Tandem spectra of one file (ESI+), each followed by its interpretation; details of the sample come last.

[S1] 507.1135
69.034 4
73.029 2
81.034 4 C5H5O+
85.029 8 C4H5O2+
97.029 3 C5H5O2+
127.039 7 C6H7O3+
137.023 3 C7H5O3+
153.018 3 C7H5O4+
187.060 4 C8H11O5+
229.049 4 C13H9O4+
257.044 3 C14H9O5+
303.050 100 C15H11O7+
327.085 3
345.096 3
Neutral formula C23H22O13 ([M+H]+); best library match Quercetin-3-O-glucosyl-6''-acetate, SMILES CC(=O)OCC1OC(Oc2c(-c3ccc(O)c(O)c3)oc3cc(O)cc(O)c3c2=O)C(O)C(O)C1O. Regioisomers cannot be ruled out by MS2. Energy setting: 27.5.

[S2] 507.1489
85.029 7 C4H5O2+
241.049 5 C14H9O4+
245.044 40 C13H9O5+
257.044 14 C14H9O5+
269.044 28 C15H9O5+
271.023 15
273.039 100 C14H9O6+
285.039 9 C15H9O6+
285.075 20 C16H13O5+
287.055 19 C15H11O6+
309.075 4
327.086 19 C18H15O6+
345.097 54 C18H17O7+
507.149 61 precursor
C24H27O12+; most likely C24H26O12 as [M+H]+. No structure assigned. Energy setting: 27.5.

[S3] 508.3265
57.071 19 C4H9+
83.013 13 C4H3O2+
109.101 12 C8H13+
119.086 12 C9H11+
121.101 63 C9H13+
135.117 10 C10H15+
163.112 27 C11H15O+
173.096 32 C12H13O+
215.143 11 C15H19O+
243.138 32 C16H19O2+
271.133 20 C17H19O3+
289.143 33 C17H21O4+
303.159 52 C18H23O4+
321.169 100 C18H25O5+
C28H46NO7+; most likely C28H42O7 as [M+NH4]+. No structure assigned. Energy setting: 27.5.

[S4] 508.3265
57.071 23 C4H9+
83.013 16 C4H3O2+
93.070 13 C7H9+
107.086 14 C8H11+
121.101 74 C9H13+
135.117 14 C10H15+
163.112 28 C11H15O+
173.096 44 C12H13O+
243.138 36 C16H19O2+
271.133 18 C17H19O3+
289.143 35 C17H21O4+
303.159 61 C18H23O4+
321.169 100 C18H25O5+
361.237 15 C22H33O4+
C28H46NO7+; most likely C28H42O7 as [M+NH4]+. No structure assigned. Energy setting: 27.5.

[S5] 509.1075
91.055 4
93.070 3
131.049 3
187.039 9 C11H7O3+
193.086 3
215.034 12 C12H7O4+
243.029 3
271.023 100
299.018 80
300.026 9
301.034 5 C15H9O7+
479.097 5 C25H19O10+ (CH2O lost)
491.097 30 C26H19O10+ (H2O lost)
509.108 24 precursor
Ion formula probably C26H21O11+. Energy setting: 27.5.

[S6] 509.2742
55.019 48 C3H3O+
55.055 46 C4H7+
67.055 62 C5H7+
79.055 64 C6H7+
81.034 38 C5H5O+
81.070 57 C6H9+
83.050 36 C5H7O+
91.055 54 C7H7+
93.070 58 C7H9+
95.049 34 C6H7O+
105.070 33 C8H9+
107.086 30 C8H11+
163.112 45 C11H15O+
509.274 100 precursor
Ion formula C27H41O9+; adduct and structure open. Energy setting: 27.5.

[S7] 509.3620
69.071 11 C5H9+
93.070 13 C7H9+
105.070 9 C8H9+
133.101 41 C10H13+
165.055 43 C9H9O3+
167.070 28 C9H11O3+
177.091 12 C11H13O2+
217.195 44 C16H25+
219.101 66 C13H15O3+
221.117 32 C13H17O3+
237.112 100 C13H17O4+
305.175 9 C18H25O4+
369.242 18 C24H33O3+
441.299 12 C28H41O4+ (C5H8 lost)
Ion formula probably C33H49O4+. Energy setting: 27.5.

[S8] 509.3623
69.071 10 C5H9+
93.070 9 C7H9+
105.070 9 C8H9+
133.101 35 C10H13+
165.055 40 C9H9O3+
167.070 18 C9H11O3+
177.091 10 C11H13O2+
217.195 35 C16H25+
219.102 54 C13H15O3+
221.117 28 C13H17O3+
237.112 100 C13H17O4+
305.174 9 C18H25O4+
369.243 13 C24H33O3+
441.299 11 C28H41O4+ (C5H8 lost)
Ion formula probably C33H49O4+. Energy setting: 27.5.

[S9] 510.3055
57.071 67 C4H9+
105.070 77 C8H9+
145.101 32 C11H13+
147.117 28 C11H15+
173.096 82 C12H13O+
175.112 54 C12H15O+
191.107 29 C12H15O2+
199.096 100 C10H15O4+
249.148 32
309.184 22
337.180 21
355.189 26
373.201 21
389.195 42
C27H44NO8+; most likely C27H40O8 as [M+NH4]+. No structure assigned. Energy setting: 27.5.

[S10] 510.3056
57.071 41 C4H9+
105.070 42 C8H9+
145.101 19 C11H13+
147.117 12 C11H15+
173.096 37 C12H13O+
175.112 23 C12H15O+
191.107 23 C12H15O2+
199.096 100 C10H15O4+
259.133 20 C16H19O3+
309.184 12
355.190 10
371.184 14
389.195 48
407.206 10 C22H31O7+
C27H44NO8+; most likely C27H40O8 as [M+NH4]+. No structure assigned. Energy setting: 27.5.

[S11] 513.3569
69.071 17 C5H9+
81.070 15 C6H9+
93.070 12 C7H9+
95.086 15 C7H11+
109.102 11 C8H13+
121.101 11 C9H13+
149.132 14 C11H17+
165.055 55 C9H9O3+
177.091 16 C11H13O2+
205.086 66 C12H13O3+
205.195 15 C15H25+
221.117 46 C13H17O3+
223.096 100 C12H15O4+
369.242 15 C24H33O3+
Ion formula C32H49O5+; adduct and structure open. Energy setting: 27.5.

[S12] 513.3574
57.071 44 C4H9+
67.055 20 C5H7+
69.071 52 C5H9+
81.070 50 C6H9+
95.086 97 C7H11+
137.132 100 C10H17+
219.101 47 C13H15O3+
237.112 75 C13H17O4+
256.263 21
283.263 21 C18H35O2+
284.266 15
359.221 46 C22H31O4+
373.237 60 C23H33O4+
495.346 65 C32H47O4+ (H2O lost)
Ion formula C32H49O5+; adduct and structure open. Energy setting: 27.5.

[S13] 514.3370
67.055 73 C5H7+
79.055 45 C6H7+
81.034 65 C5H5O+
81.070 82 C6H9+
91.055 53 C7H7+
93.070 54 C7H9+
95.050 32 C6H7O+
107.086 32 C8H11+
193.122 47 C12H17O2+
211.133 73 C12H19O3+
269.174 90 C15H25O4+
285.169 63 C15H25O5+
461.290 47 C27H41O6+ (2 H2O + NH3 lost)
479.300 100 C27H43O7+ (H2O + NH3 lost)
C27H48NO8+; most likely C27H44O8 as [M+NH4]+. No structure assigned. Energy setting: 27.5.

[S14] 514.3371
67.055 57 C5H7+
79.055 44 C6H7+
81.034 41 C5H5O+
81.070 75 C6H9+
83.086 28 C6H11+
91.055 38 C7H7+
93.070 48 C7H9+
107.086 27 C8H11+
193.122 37 C12H17O2+
211.133 56 C12H19O3+
269.175 100 C15H25O4+
285.169 51 C15H25O5+
461.290 32 C27H41O6+ (2 H2O + NH3 lost)
479.300 90 C27H43O7+ (H2O + NH3 lost)
C27H48NO8+; most likely C27H44O8 as [M+NH4]+. No structure assigned. Energy setting: 27.5.

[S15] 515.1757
206.057 6
207.065 7 C11H11O4+
221.081 100 C12H13O4+
383.133 14 C18H23O9+
Ion formula C23H31O13+; adduct and structure open. Energy setting: 27.5.

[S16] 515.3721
55.055 12 C4H7+
67.055 36 C5H7+
69.071 12 C5H9+
79.055 32 C6H7+
81.070 26 C6H9+
91.055 21 C7H7+
93.070 40 C7H9+
95.086 18 C7H11+
105.070 15 C8H9+
107.086 22 C8H11+
121.101 12 C9H13+
135.117 26 C10H15+
145.101 14 C11H13+
515.373 100 precursor
Ion formula C32H51O5+; adduct and structure open. Energy setting: 27.5.

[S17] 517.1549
85.029 7 C4H5O2+
89.039 4
117.034 5 C8H5O+
135.044 12 C8H7O2+
145.028 9 C9H5O2+
163.039 100 C9H7O3+
Ion formula C22H29O14+; adduct and structure open. Energy setting: 27.5.

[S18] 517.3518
123.117 27 C9H15+
163.039 36 C9H7O3+
181.049 16 C9H9O4+
189.091 12 C12H13O2+
217.086 98 C13H13O3+
219.101 100 C13H15O3+
235.096 55 C13H15O4+
275.164 37 C17H23O3+
285.148 13 C18H21O3+
291.159 53 C17H23O4+
341.211 42 C22H29O3+
357.206 46 C22H29O4+
359.221 35 C22H31O4+
375.216 25 C22H31O5+
Ion formula C31H49O6+; adduct and structure open. Energy setting: 27.5.

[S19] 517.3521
123.117 35 C9H15+
163.039 30 C9H7O3+
181.049 18 C9H9O4+
217.086 100 C13H13O3+
219.101 96 C13H15O3+
235.096 59 C13H15O4+
275.164 29 C17H23O3+
285.148 21 C18H21O3+
291.159 57 C17H23O4+
341.211 74 C22H29O3+
357.206 83 C22H29O4+
359.222 28 C22H31O4+
413.268 19 C26H37O4+
425.269 16
Ion formula C31H49O6+; adduct and structure open. Energy setting: 27.5.

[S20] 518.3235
60.082 17 C3H10N+
67.055 3
71.074 7
79.055 2
86.097 52 C5H12N+
93.070 2
98.985 4
104.107 100 C5H14NO+
125.000 28 C2H6O4P+
184.073 97 C5H15NO4P+
500.312 9 C26H47NO6P+ (H2O lost)
518.324 35 precursor
Level 3: LPC 18:3 | C26H48NO7P | [M+H]+. The chain is known only by its carbons and double bonds. Energy setting: 27.5.

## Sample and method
Source given for the study: Hypericum longistylum
Acquired on: Q Exactive
Dataset: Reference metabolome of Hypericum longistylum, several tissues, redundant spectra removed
